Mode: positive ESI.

Spectrum(spectrum_id="F1", pepmass=319.2834, charge_state="1+", peakList=[(81.070, 0.02), (85.102, 0.16, "C6H13+"), (89.060, 1.00), (90.063, 0.05), (95.086, 0.03), (97.102, 0.02, "C7H13+"), (107.071, 0.05, "C4H11O3+"), (109.102, 0.02), (133.086, 0.19), (151.096, 0.31, "C6H15O4+ loss of C12H24"), (152.100, 0.02)])
Interpretation: Tentative: Triethylene Glycol Monododecyl Ether (C18H38O4, [M+H]+), CCCCCCCCCCCCOCCOCCOCCO, or a close isomer. Chain isomers are possible. Eluted at 5.4 min.

Spectrum(spectrum_id="F2", pepmass=553.3931, charge_state="1+", peakList=[(89.060, 0.09, "C4H9O2+"), (133.086, 0.05, "C6H13O3+"), (227.200, 1.00, "C14H27O2+"), (228.204, 0.18), (473.344, 0.13), (474.348, 0.04)])
Interpretation: Likely formula C28H56O10 ([M+H]+, ion C28H57O10+). Eluted at 5.4 min.
Ranked candidates for C28H56O10 [M+H]+: CCCCCCCCCCCC(=O)OCCOCCOCCOCCOCCOCCOCCOCCO, p=0.46; something else, p=0.54

Spectrum(spectrum_id="F3", pepmass=575.3759, charge_state="1+", peakList=[(85.102, 0.02, "C6H13+"), (87.045, 0.01, "C4H7O2+"), (89.060, 0.13, "C4H9O2+"), (90.064, 0.01), (97.101, 0.01, "C7H13+"), (117.091, 0.01, "C6H13O2+"), (133.086, 0.07, "C6H13O3+"), (177.112, 0.02, "C8H17O4+"), (257.247, 0.01, "C16H33O2+"), (327.202, 0.01, "C14H31O8+"), (375.199, 0.01, "C16H32NaO8+"), (495.388, 0.01, "C26H55O8+ loss of C2HNaO2"), (496.414, 0.01), (575.376, 1.00, "C28H56NaO10+ precursor")])
Interpretation: Likely formula C28H56O10 ([M+Na]+, ion C28H56NaO10+). Another ion of the same compound would help confirm this. Eluted at 5.4 min.

Spectrum(spectrum_id="F4", pepmass=451.3626, charge_state="1+", peakList=[(85.102, 0.17, "C6H13+"), (87.045, 0.03), (89.060, 1.00), (90.064, 0.05), (97.102, 0.04), (99.117, 0.02), (111.117, 0.02), (117.091, 0.03), (133.086, 0.40), (134.089, 0.03), (177.112, 0.10), (227.200, 0.07, "C14H27O2+"), (257.247, 0.02), (283.175, 0.04)])
Interpretation: Composition C24H51O7+; not identified further. Likely class: Organooxygen compounds. Eluted at 5.4 min.

Spectrum(spectrum_id="F5", pepmass=495.3893, charge_state="1+", peakList=[(83.086, 0.02, "C6H11+"), (85.102, 0.19, "C6H13+"), (87.045, 0.05, "C4H7O2+"), (89.060, 1.00, "C4H9O2+"), (90.063, 0.05), (97.102, 0.03, "C7H13+"), (99.117, 0.02, "C7H15+"), (111.117, 0.03, "C8H15+"), (117.091, 0.04, "C6H13O2+"), (133.086, 0.44, "C6H13O3+"), (134.089, 0.03), (177.112, 0.11, "C8H17O4+"), (227.200, 0.13)])
Interpretation: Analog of Laureth-5 (CCCCCCCCCCCCOCCOCCOCCOCCOCCO); mass difference +88.0524, +C4H8O2. 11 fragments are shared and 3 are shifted. That gives C26H54O8 ([M+H]+). Treat the relationship as a lead only. Eluted at 5.4 min.

Spectrum(spectrum_id="F6", pepmass=556.4415, charge_state="1+", peakList=[(85.102, 0.18, "C6H13+"), (87.045, 0.06, "C4H7O2+"), (89.060, 1.00, "C4H9O2+"), (90.063, 0.05), (97.102, 0.04, "C7H13+"), (99.117, 0.03), (111.117, 0.03), (113.133, 0.02), (117.091, 0.06, "C6H13O2+"), (133.086, 0.55, "C6H13O3+"), (134.089, 0.04), (169.195, 0.02), (177.112, 0.21, "C8H17O4+"), (178.115, 0.02), (221.138, 0.04, "C10H21O5+"), (257.247, 0.07, "C16H33O2+"), (283.175, 0.02), (301.273, 0.04, "C18H37O3+"), (371.227, 0.05, "C16H35O9+ loss of C12H27N"), (539.415, 0.10, "C28H59O9+ loss of NH3"), (540.418, 0.04), (556.440, 0.02, "C28H62NO9+ precursor")])
Interpretation: Composition C28H62NO9+; not identified further. Likely class: Organooxygen compounds. Eluted at 5.4 min.

Spectrum(spectrum_id="F7", pepmass=539.4188, charge_state="1+", peakList=[(83.086, 0.03), (85.102, 0.17, "C6H13+"), (87.045, 0.06, "C4H7O2+"), (89.060, 1.00, "C4H9O2+"), (90.063, 0.04), (97.102, 0.04, "C7H13+"), (99.117, 0.02), (111.117, 0.02), (117.091, 0.05, "C6H13O2+"), (133.086, 0.48, "C6H13O3+"), (134.089, 0.03), (177.112, 0.12, "C8H17O4+"), (227.200, 0.09, "C14H27O2+"), (461.257, 0.02)])
Interpretation: Composition C28H59O9+; not identified further. Likely class: Organooxygen compounds. Eluted at 5.4 min.

Spectrum(spectrum_id="F8", pepmass=600.4674, charge_state="1+", peakList=[(83.086, 0.02), (85.102, 0.16, "C6H13+"), (87.045, 0.08, "C4H7O2+"), (89.060, 1.00, "C4H9O2+"), (90.063, 0.05), (97.102, 0.04), (99.117, 0.03), (111.117, 0.03), (117.091, 0.08, "C6H13O2+"), (131.070, 0.02), (133.086, 0.56, "C6H13O3+"), (134.089, 0.04), (177.112, 0.18, "C8H17O4+"), (213.221, 0.02), (221.138, 0.04), (257.247, 0.07, "C16H33O2+"), (301.273, 0.04, "C18H37O3+"), (415.253, 0.03), (518.373, 0.03), (583.441, 0.06, "C30H63O10+ loss of NH3"), (584.445, 0.03), (600.470, 0.02, "C30H66NO10+ precursor")])
Interpretation: Composition C30H66NO10+; not identified further. Likely class: Organooxygen compounds. Eluted at 5.5 min.

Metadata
Sample origin: Homo sapiens
Acquired on: Q Exactive
Material: skin swab
Data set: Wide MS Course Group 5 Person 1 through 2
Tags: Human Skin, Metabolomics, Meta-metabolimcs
